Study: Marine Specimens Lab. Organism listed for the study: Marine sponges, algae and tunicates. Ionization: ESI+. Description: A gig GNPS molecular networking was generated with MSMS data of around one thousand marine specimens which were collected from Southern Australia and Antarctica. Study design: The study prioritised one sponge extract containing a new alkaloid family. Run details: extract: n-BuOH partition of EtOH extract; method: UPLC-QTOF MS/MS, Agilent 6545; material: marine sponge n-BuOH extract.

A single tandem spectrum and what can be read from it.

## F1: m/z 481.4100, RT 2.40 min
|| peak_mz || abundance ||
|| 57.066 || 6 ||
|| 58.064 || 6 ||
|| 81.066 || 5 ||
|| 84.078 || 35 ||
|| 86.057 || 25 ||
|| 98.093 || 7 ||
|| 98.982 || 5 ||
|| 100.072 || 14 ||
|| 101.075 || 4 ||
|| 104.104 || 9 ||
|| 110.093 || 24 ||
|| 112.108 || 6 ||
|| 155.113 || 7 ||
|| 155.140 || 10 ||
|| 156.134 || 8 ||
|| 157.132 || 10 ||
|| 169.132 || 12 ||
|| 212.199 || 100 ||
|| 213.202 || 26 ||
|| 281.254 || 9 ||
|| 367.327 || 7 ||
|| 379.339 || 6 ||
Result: Unknown.
